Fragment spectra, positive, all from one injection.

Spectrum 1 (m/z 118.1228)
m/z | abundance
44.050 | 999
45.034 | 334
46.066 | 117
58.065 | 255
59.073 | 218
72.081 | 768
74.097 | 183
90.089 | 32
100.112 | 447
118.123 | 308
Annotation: [M+H]+, C6H15NO, CCN(CC)CCO, N,N-Diethylethanolamine [level 2]. Compound class: Organonitrogen compounds. Observed at 4 s.
Assigned peaks: 118.123 precursor; 100.112 C6H14N+ (H2O lost); 74.097 C4H12N+ (C2H4O lost); 72.081 C4H10N+ (C2H6O lost); 58.065 C3H8N+ (C3H8O lost); 46.066 C2H8N+ (C4H8O lost); 45.034 C2H5O+ (C4H11N lost); 44.050 C2H6N+ (C4H10O lost)

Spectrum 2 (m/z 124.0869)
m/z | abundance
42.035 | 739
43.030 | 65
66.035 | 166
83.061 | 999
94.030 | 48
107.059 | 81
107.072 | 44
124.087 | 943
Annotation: Composition C6H10N3+; not identified further. Estimated probability 1.00. Observed at 7 s.
Assigned peaks: 124.087 precursor; 107.059 C6H7N2+ (NH3 lost); 83.061 C4H7N2+ (C2H3N lost); 66.035 C4H4N+ (C2H6N2 lost); 42.035 C2H4N+ (C4H6N2 lost)

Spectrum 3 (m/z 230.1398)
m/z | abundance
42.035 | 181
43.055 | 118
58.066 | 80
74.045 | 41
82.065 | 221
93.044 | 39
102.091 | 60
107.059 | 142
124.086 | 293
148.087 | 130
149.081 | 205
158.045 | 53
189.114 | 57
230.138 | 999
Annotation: Composition C12H16N5+; not identified further. Likely class: Diazines. Estimated probability 0.94. Observed at 11 s.
Assigned peaks: 230.138 precursor; 189.114 C10H13N4+ (C2H3N lost); 149.081 C7H9N4+ (C5H7N lost); 148.087 C8H10N3+ (C4H6N2 lost); 124.086 C6H10N3+; 93.044 C5H5N2+; 82.065 C5H8N+; 43.055 C3H7+

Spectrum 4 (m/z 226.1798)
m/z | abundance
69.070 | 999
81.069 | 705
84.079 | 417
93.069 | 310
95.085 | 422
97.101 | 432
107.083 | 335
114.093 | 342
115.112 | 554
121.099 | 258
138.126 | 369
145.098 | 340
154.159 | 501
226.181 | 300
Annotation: Composition C13H24NO2+; not identified further. Estimated probability 0.93. Observed at 24 s.
Assigned peaks: 226.181 precursor; 154.159 C10H20N+ (C3H4O2 lost); 115.112 C7H15O+; 97.101 C7H13+; 95.085 C7H11+; 93.069 C7H9+; 81.069 C6H9+; 69.070 C5H9+

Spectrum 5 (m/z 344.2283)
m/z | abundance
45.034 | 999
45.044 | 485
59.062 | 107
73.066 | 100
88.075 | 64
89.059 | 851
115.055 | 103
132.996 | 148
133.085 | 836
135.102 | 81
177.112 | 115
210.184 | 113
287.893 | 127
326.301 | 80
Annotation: Best structure, with high confidence: heptaethylene glycol, OCCOCCOCCOCCOCCOCCOCCO (C14H30O8, [M+NH4]+). Likely class: Organooxygen compounds. Estimated probability 0.94. Observed at 28 s.
Possible structures for C14H30O8 [M+NH4]+ (probability): heptaethylene glycol, OCCOCCOCCOCCOCCOCCOCCO (0.94); other (0.06)
Assigned peaks: 210.184 C13H24NO+; 177.112 C8H17O4+; 135.102 C6H15O3+; 133.085 C6H13O3+; 115.055 C9H7+; 89.059 C4H9O2+; 45.034 C2H5O+

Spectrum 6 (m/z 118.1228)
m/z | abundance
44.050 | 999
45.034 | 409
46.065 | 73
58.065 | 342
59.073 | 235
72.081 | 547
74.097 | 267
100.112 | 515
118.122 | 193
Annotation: Putatively N,N-Diethylethanolamine (C6H15NO, [M+H]+): CCN(CC)CCO. Compound class: Organic nitrogen compounds > Organonitrogen compounds. Observed at 36 s.
Assigned peaks: 118.122 precursor; 100.112 C6H14N+ (H2O lost); 74.097 C4H12N+ (C2H4O lost); 72.081 C4H10N+ (C2H6O lost); 58.065 C3H8N+ (C3H8O lost); 46.065 C2H8N+ (C4H8O lost); 45.034 C2H5O+ (C4H11N lost); 44.050 C2H6N+ (C4H10O lost)

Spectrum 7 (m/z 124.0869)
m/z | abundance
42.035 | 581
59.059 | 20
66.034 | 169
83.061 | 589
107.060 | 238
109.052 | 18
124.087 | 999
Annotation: Composition C6H10N3+; not identified further. Possibly formed in the source. Estimated probability 1.00. Observed at 40 s.
Assigned peaks: 124.087 precursor; 107.060 C6H7N2+ (NH3 lost); 83.061 C4H7N2+ (C2H3N lost); 66.034 C4H4N+ (C2H6N2 lost); 42.035 C2H4N+ (C4H6N2 lost)

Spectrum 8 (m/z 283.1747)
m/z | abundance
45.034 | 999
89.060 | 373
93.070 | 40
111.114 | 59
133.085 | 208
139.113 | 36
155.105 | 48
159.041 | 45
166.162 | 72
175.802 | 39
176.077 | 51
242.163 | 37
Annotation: [M+H]+ of C12H26O7: Hexaethylene glycol, OCCOCCOCCOCCOCCOCCO, or an isomer much like it. Likely class: Organooxygen compounds. Estimated probability 0.93. Observed at 47 s.
Possible structures for C12H26O7 [M+H]+ (probability): Hexaethylene glycol, OCCOCCOCCOCCOCCOCCO (0.47); other (0.53)
Assigned peaks: 133.085 C6H13O3+; 93.070 C7H9+; 89.060 C4H9O2+; 45.034 C2H5O+

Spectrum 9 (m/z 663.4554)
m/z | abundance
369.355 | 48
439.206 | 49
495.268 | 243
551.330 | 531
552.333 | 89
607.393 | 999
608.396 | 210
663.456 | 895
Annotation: Tris(2,4-di-tert-butylphenyl)phosphate, C42H63O4P, [M+H]+, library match (level 2). SMILES CC(C)(C)c1ccc(OP(=O)(Oc2ccc(C(C)(C)C)cc2C(C)(C)C)Oc2ccc(C(C)(C)C)cc2C(C)(C)C)c(C(C)(C)C)c1. Belongs to Organic phosphoric acids and derivatives. Observed at 54 s.
Assigned peaks: 663.456 precursor; 607.393 C38H56O4P+ (C4H8 lost); 551.330 C34H48O4P+; 495.268 C30H40O4P+

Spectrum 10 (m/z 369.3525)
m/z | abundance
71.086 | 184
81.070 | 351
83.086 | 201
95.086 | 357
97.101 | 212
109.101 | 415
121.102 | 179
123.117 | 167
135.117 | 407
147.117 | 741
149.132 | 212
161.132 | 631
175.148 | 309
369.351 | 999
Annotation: Composition C27H45+; not identified further. Likely class: Steroids and steroid derivatives. Estimated probability 1.00. Observed at 57 s.
Assigned peaks: 369.351 precursor; 175.148 C13H19+; 161.132 C12H17+; 149.132 C11H17+; 147.117 C11H15+; 135.117 C10H15+; 123.117 C9H15+; 121.102 C9H13+; 109.101 C8H13+; 97.101 C7H13+; 95.086 C7H11+; 83.086 C6H11+; 81.070 C6H9+; 71.086 C5H11+

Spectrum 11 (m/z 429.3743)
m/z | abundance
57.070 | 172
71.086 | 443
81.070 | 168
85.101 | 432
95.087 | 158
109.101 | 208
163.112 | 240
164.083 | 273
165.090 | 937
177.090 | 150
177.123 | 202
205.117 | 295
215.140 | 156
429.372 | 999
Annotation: Composition C29H49O2+; not identified further. Estimated probability 0.94. Observed at 58 s.
Assigned peaks: 429.372 precursor; 177.090 C11H13O2+; 165.090 C10H13O2+; 164.083 C10H12O2+•; 163.112 C11H15O+; 109.101 C8H13+; 85.101 C6H13+; 81.070 C6H9+; 71.086 C5H11+; 57.070 C4H9+

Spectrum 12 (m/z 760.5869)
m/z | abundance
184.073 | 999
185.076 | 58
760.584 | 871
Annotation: Likely formula C42H82NO8P ([M+H]+, ion C42H83NO8P+). Likely class: Glycerophospholipids. Estimated probability 0.98. Observed at 61 s.
Assigned peaks: 760.584 precursor; 184.073 C5H15NO4P+

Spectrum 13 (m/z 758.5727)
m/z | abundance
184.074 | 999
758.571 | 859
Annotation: Likely formula C42H80NO8P ([M+H]+, ion C42H81NO8P+). Likely class: Glycerophospholipids. Estimated probability 0.94. Observed at 61 s.
Assigned peaks: 758.571 precursor; 184.074 C5H15NO4P+

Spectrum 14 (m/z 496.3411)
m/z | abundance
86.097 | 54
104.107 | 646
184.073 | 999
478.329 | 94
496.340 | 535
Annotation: Level 3: LPC 16:0 | C24H50NO7P | [M+H]+. Observed at 63 s.
Assigned peaks: 496.340 precursor; 478.329 C24H49NO6P+ (H2O lost); 184.073 C5H15NO4P+; 104.107 C5H14NO+; 86.097 C5H12N+

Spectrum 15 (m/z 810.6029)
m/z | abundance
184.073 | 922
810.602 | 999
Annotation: [M+H]+ of PC 38:4, C46H84NO8P. Estimated probability 0.98. Observed at 65 s.
Assigned peaks: 810.602 precursor; 184.073 C5H15NO4P+

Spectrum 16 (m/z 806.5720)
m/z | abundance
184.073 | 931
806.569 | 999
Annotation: [M+H]+ of PC 38:6, C46H80NO8P. Estimated probability 0.94. Observed at 69 s.
Assigned peaks: 806.569 precursor; 184.073 C5H15NO4P+

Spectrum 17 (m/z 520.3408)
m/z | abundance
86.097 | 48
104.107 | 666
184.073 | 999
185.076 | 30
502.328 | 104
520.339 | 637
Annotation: Lipid: LPC 18:2 (C26H50NO7P, [M+H]+). Observed at 71 s.
Assigned peaks: 520.339 precursor; 502.328 C26H49NO6P+ (H2O lost); 184.073 C5H15NO4P+; 104.107 C5H14NO+; 86.097 C5H12N+

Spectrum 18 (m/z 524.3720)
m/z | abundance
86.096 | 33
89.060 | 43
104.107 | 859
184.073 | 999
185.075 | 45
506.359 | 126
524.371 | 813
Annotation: [M+H]+ of LPC 18:0, C26H54NO7P (rule-based lipid annotation). Observed at 77 s.
Assigned peaks: 524.371 precursor; 506.359 C26H53NO6P+ (H2O lost); 184.073 C5H15NO4P+; 104.107 C5H14NO+

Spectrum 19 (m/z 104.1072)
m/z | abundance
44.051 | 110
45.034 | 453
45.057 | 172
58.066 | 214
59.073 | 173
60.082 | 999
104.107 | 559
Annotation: Putatively Choline (C5H14NO, [M]+): C[N+](C)(C)CCO. Compound class: Organic nitrogen compounds / Organonitrogen compounds. Possibly an in-source product of scan 18. Observed at 79 s.
Assigned peaks: 104.107 precursor; 60.082 C3H10N+ protonated trimethylamine; 58.066 C3H8N+ dimethyliminium; 45.034 C2H5O+ (C3H9N lost)

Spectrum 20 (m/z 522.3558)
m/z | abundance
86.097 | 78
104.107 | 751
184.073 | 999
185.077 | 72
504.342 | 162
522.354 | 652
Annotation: Lipid: LPC 18:1 (C26H52NO7P, [M+H]+). Observed at 81 s.
Assigned peaks: 522.354 precursor; 504.342 C26H51NO6P+ (H2O lost); 184.073 C5H15NO4P+; 104.107 C5H14NO+; 86.097 C5H12N+

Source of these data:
Source: Homo sapiens
Mass spectrometer: 6545 Q-TOF LC/MS
Sample metadata: dose: 15 uL injection
Project: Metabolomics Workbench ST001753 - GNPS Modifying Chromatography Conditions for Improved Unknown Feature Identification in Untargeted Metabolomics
Tags: GNPS
